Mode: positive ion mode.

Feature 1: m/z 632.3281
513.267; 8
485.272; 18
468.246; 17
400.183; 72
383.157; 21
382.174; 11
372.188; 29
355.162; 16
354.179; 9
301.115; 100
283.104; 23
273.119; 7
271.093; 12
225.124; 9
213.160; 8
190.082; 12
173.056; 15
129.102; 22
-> Ion C26H46N7O11+, likely [M+H]+ of C26H45N7O11; structure open. Estimated probability 0.90. Retention 1.7 min.
Fragment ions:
  173.056 = C6H9N2O4+
  190.082 = C6H12N3O4+
  213.160 = C11H21N2O2+
  225.124 = C11H17N2O3+
  283.104 = C11H15N4O5+
  301.115 = C11H17N4O6+
  354.179 = C15H24N5O5+
  355.162 = C15H23N4O6+
  383.157 = C16H23N4O7+
  513.267 = C22H37N6O8+

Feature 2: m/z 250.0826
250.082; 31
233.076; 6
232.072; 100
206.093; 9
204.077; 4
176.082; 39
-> Ion C11H12N3O4+, likely [M+H]+ of C11H11N3O4; structure open. Estimated probability 0.95. Retention 1.7 min.
Fragment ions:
  176.082 = C9H10N3O+ (loss of C2H2O3)
  206.093 = C10H12N3O2+ (loss of CO2)
  232.072 = C11H10N3O3+ (loss of H2O)
  250.082 = precursor

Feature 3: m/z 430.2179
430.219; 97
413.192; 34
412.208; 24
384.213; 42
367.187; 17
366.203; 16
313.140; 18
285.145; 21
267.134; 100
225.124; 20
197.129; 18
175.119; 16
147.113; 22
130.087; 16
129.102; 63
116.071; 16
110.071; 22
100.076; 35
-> Ion C19H32N3O8+, likely [M+H]+ of C19H31N3O8; structure open. Estimated probability 0.88. Retention 1.7 min.
Fragment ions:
  100.076 = C5H10NO+
  110.071 = C5H8N3+
  116.071 = C5H10NO2+
  130.087 = C6H12NO2+
  147.113 = C6H15N2O2+
  197.129 = C10H17N2O2+
  225.124 = C11H17N2O3+
  267.134 = C13H19N2O4+
  285.145 = C13H21N2O5+
  313.140 = C14H21N2O6+
  366.203 = C18H28N3O5+ (loss of CH2O2 + H2O)
  367.187 = C18H27N2O6+ (loss of CH5NO2)
  384.213 = C18H30N3O6+ (loss of CH2O2)
  412.208 = C19H30N3O7+ (loss of H2O)
  413.192 = C19H29N2O8+ (loss of NH3)
  430.219 = precursor

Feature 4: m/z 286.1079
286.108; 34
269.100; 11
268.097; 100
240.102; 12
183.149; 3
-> Ion C16H16NO4+, likely [M+H]+ of C16H15NO4; structure open. Estimated probability 0.95. Retention 1.7 min.
Possible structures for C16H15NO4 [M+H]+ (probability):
  Coumarin 343, O=C(O)c1cc2cc3c4c(c2oc1=O)CCCN4CCC3: 0.38
  Colletopyrandione, Cc1oc(=O)c(C2=Nc3ccccc3C2(C)O)c(O)c1C: 0.03
  none of these: 0.59
Fragment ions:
  240.102 = C15H14NO2+ (loss of CH2O2)
  268.097 = C16H14NO3+ (loss of H2O)
  286.108 = precursor

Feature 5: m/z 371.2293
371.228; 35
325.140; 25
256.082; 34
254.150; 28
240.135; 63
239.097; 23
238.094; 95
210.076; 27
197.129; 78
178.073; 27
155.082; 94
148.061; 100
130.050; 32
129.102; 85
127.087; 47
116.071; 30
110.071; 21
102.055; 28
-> Ion C17H31N4O5+, likely [M+H]+ of C17H30N4O5; structure open. Estimated probability 0.97. Retention 1.7 min.
Possible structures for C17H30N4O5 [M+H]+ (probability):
  CC(C)C(NC(=O)C(NC(=O)C1CCCN1C(=O)CN)C(C)C)C(=O)O (in silico): 0.16
  none of these: 0.84
Fragment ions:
  102.055 = C4H8NO2+
  110.071 = C5H8N3+
  116.071 = C5H10NO2+
  127.087 = C6H11N2O+
  130.050 = C5H8NO3+
  148.061 = C5H10NO4+
  155.082 = C7H11N2O2+
  197.129 = C10H17N2O2+
  210.076 = C10H12NO4+
  240.135 = C11H18N3O3+
  254.150 = C12H20N3O3+
  371.228 = precursor

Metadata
Organism: Bradyrhizobium sp. CF659
Acquired on: Q Exactive
Preparation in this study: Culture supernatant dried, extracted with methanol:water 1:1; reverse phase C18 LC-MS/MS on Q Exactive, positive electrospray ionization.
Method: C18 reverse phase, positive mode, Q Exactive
Material: culture supernatant
Strain: Bradyrhizobium sp. CF659
Medium: R2A
Extract: methanol-water (1:1)
Dataset: Populus trees 153 microbial isolates
Tags: Populus tree, Plant-microbiome
